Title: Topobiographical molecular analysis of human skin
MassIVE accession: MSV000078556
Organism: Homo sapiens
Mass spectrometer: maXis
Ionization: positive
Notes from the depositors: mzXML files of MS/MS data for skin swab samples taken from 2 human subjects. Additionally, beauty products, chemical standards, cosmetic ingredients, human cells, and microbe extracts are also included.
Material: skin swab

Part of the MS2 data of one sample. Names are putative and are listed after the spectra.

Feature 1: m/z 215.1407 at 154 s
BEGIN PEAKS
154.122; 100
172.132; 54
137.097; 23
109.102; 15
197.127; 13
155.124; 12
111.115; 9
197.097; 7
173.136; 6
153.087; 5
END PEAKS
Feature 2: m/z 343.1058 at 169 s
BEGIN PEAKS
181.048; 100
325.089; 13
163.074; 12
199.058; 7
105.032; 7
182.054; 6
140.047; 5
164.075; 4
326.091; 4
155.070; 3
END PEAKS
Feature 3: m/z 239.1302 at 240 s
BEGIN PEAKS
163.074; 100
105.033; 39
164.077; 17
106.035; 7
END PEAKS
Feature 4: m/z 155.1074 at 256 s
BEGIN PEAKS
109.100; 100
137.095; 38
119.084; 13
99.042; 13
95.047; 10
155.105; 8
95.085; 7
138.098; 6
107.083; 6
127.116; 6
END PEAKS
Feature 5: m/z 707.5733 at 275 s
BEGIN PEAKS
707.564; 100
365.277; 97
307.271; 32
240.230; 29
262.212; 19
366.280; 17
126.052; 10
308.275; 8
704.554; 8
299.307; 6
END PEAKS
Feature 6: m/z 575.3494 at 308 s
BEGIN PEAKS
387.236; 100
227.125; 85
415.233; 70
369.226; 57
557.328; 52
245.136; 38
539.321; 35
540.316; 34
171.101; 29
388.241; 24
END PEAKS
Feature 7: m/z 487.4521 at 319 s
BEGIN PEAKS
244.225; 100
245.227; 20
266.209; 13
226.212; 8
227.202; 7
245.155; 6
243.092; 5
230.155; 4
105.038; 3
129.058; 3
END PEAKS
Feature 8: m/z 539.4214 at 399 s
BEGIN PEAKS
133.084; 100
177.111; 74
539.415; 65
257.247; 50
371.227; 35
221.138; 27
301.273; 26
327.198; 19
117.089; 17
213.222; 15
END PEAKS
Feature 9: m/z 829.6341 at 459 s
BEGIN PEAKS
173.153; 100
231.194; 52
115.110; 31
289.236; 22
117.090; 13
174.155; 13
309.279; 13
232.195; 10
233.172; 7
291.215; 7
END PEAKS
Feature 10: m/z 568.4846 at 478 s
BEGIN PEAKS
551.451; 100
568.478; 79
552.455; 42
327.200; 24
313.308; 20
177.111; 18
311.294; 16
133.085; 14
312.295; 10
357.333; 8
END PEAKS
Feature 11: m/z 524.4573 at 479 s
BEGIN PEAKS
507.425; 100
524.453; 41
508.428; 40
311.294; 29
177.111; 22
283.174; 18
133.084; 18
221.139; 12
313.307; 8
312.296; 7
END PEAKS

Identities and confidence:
1 (215.1407): Ion C10H19N2O3+, likely [M+H]+ of C10H18N2O3; structure open. Confidence 0.95.
Chance of each structure for C10H18N2O3 [M+H]+: Dethiobiotin, CC1NC(=O)NC1CCCCCC(=O)O: 38% | 2-[1-[(carbamoylamino)methyl]cyclohexyl]acetic acid, NC(=O)NCC1(CC(=O)O)CCCCC1: 16% | none of these: 46%
Fragment ions: 109.102 C8H13+ (loss of C2H6N2O3) | 111.115 C8H15+ (loss of C2H4N2O3) | 137.097 C9H13O+ (loss of CH6N2O2) | 154.122 C9H16NO+ (loss of CH3NO2) | 172.132 C9H18NO2+ (loss of HNCO) | 197.127 C10H17N2O2+ (loss of H2O)
2 (343.1058): Composition C15H19O9+; not identified further. Confidence 1.00.
Fragment ions: 105.032 C7H5O+ | 163.074 C10H11O2+ (loss of C5H8O7) | 181.048 C9H9O4+ (loss of C6H10O5) | 199.058 C9H11O5+ (loss of C6H8O4) | 325.089 C15H17O8+ (loss of H2O)
3 (239.1302): Ion C13H19O4+, likely [M+H]+ of C13H18O4; structure open. Class: Benzene and substituted derivatives. Confidence 1.00.
Chance of each structure for C13H18O4 [M+H]+: 1-(2-hydroxypropoxy)propan-2-yl benzoate, CC(O)COCC(C)OC(=O)c1ccccc1: 30% | 3-(3-hydroxypropoxy)propyl benzoate, O=C(OCCCOCCCO)c1ccccc1: 12% | 2-(2-hydroxypropoxy)propyl benzoate, CC(O)COC(C)COC(=O)c1ccccc1: 6% | 1-(1-hydroxypropan-2-yloxy)propan-2-yl benzoate, CC(CO)OCC(C)OC(=O)c1ccccc1: 6% | 2-(1-hydroxypropan-2-yloxy)propyl benzoate, CC(CO)OC(C)COC(=O)c1ccccc1: 3% | none of these: 43%
Fragment ions: 105.033 C7H5O+ (loss of C6H14O3) | 163.074 C10H11O2+ (loss of C3H8O2)
4 (155.1074): Ion C9H15O2+, likely [M+H]+ of C9H14O2; structure open.
Chance of each structure for C9H14O2 [M+H]+: 2-nonen-4-olide, CCCCCC1C=CC(=O)O1: 43% | 2-butan-2-yl-2,3-dihydropyran-6-one, CCC(C)C1CC=CC(=O)O1: 5% | 2-butyl-3-methyl-2H-furan-5-one, CCCCC1OC(=O)C=C1C: 3% | none of these: 49%
Fragment ions: 95.085 C7H11+ (loss of C2H4O2) | 99.042 C5H7O2+ (loss of C4H8) | 107.083 C8H11+ (loss of CH4O2) | 109.100 C8H13+ (loss of CH2O2) | 119.084 C9H11+ (loss of 2 H2O) | 137.095 C9H13O+ (loss of H2O) | 155.105 C9H15O2+ (precursor)
5 (707.5733): Composition C38H76N4NaO6+; not identified further. Class: Carboxylic acids and derivatives. Confidence 0.98.
Chance of each structure for C19H38N2O3 [2M+Na]+: Lauramidopropyl betaine, CCCCCCCCCCCC(=O)NCCC[N+](C)(C)CC(=O)[O-]: 30% | none of these: 70%
Fragment ions: 240.230 C15H30NO+ | 299.307 C18H39N2O+
6 (575.3494): Ion C29H51O11+, likely [M+H]+ of C29H50O11; structure open. Confidence 0.92.
Fragment ions: 171.101 C9H15O3+ | 227.125 C12H19O4+ | 245.136 C12H21O5+ | 369.226 C20H33O6+ | 387.236 C20H35O7+ (loss of C9H16O4) | 415.233 C21H35O8+ (loss of C8H16O3) | 539.321 C29H47O9+ (loss of 2 H2O) | 557.328 C29H49O10+ (loss of H2O)
7 (487.4521): Composition C28H59N2O4+; not identified further.
Chance of each structure for C14H29NO2 [2M+H]+: octyl 6-aminohexanoate, CCCCCCCCOC(=O)CCCCCN: 12% | N-lauroylethanolamine, CCCCCCCCCCCC(=O)NCCO: 9% | none of these: 79%
Fragment ions: 227.202 C14H27O2+ | 244.225 C14H30NO2+ | 266.209 C16H28NO2+
8 (539.4214): Ion C28H59O9+, likely [M+H]+ of C28H58O9; structure open. Class: Organooxygen compounds. Confidence 0.93.
Chance of each structure for C28H58O9 [M+H]+: Octaethylene glycol monododecyl ether, CCCCCCCCCCCCOCCOCCOCCOCCOCCOCCOCCOCCO: 50% | none of these: 50%
Fragment ions: 117.089 C6H13O2+ | 133.084 C6H13O3+ | 177.111 C8H17O4+ | 213.222 C14H29O+ | 221.138 C10H21O5+ | 257.247 C16H33O2+ | 301.273 C18H37O3+ | 327.198 C14H31O8+ | 371.227 C16H35O9+ (loss of C12H24) | 539.415 C28H59O9+ (precursor)
9 (829.6341): Ion C43H89O14+, likely [M+H]+ of C43H88O14; structure open. Class: Organooxygen compounds.
Chance of each structure for C43H88O14 [M+H]+: CCCCOC(C)COC(C)COC(C)COC(C)COC(C)COC(C)COC(C)COC(C)COC(C)COC(C)COC(C)COC(C)COC(C)CO: 18% | CCCCOCC(C)OCC(C)OCC(C)OCC(C)OCC(C)OCC(C)OCC(C)OCC(C)OCC(C)OCC(C)OCC(C)OCC(C)OCC(C)O (in silico): 8% | CCCCOCCCOCCCOCCCOCCCOCCCOCCCOCCCOCCCOCCCOCCCOCCCOCCCOCCCO: 5% | none of these: 69%
Fragment ions: 115.110 C7H15O+ | 117.090 C6H13O2+ | 173.153 C10H21O2+ | 231.194 C13H27O3+ | 233.172 C12H25O4+ | 289.236 C16H33O4+ | 291.215 C15H31O5+ | 309.279 C20H37O2+
10 (568.4846): Ion C30H66NO8+, likely [M+NH4]+ of C30H62O8; structure open. Class: Organooxygen compounds. Confidence 0.94.
Chance of each structure for C30H62O8 [M+NH4]+: CCCCCCCCCCCCCCCCOCCOCCOCCOCCOCCOCCOCCO: 52% | CCCCCCCCC(CCCCCC)COCCOCCOCCOCCOCCOCCOCCO: 4% | none of these: 44%
Fragment ions: 311.294 C20H39O2+ | 327.200 C14H31O8+ | 551.451 C30H63O8+ (loss of NH3) | 568.478 C30H66NO8+ (precursor)
11 (524.4573): Ion C28H62NO7+, likely [M+NH4]+ of C28H58O7; structure open. Class: Organooxygen compounds.
Chance of each structure for C28H58O7 [M+NH4]+: CCCCCCCCCCCCCCCCOCCOCCOCCOCCOCCOCCO: 36% | none of these: 64%
Fragment ions: 283.174 C12H27O7+ | 507.425 C28H59O7+ (loss of NH3) | 524.453 C28H62NO7+ (precursor)
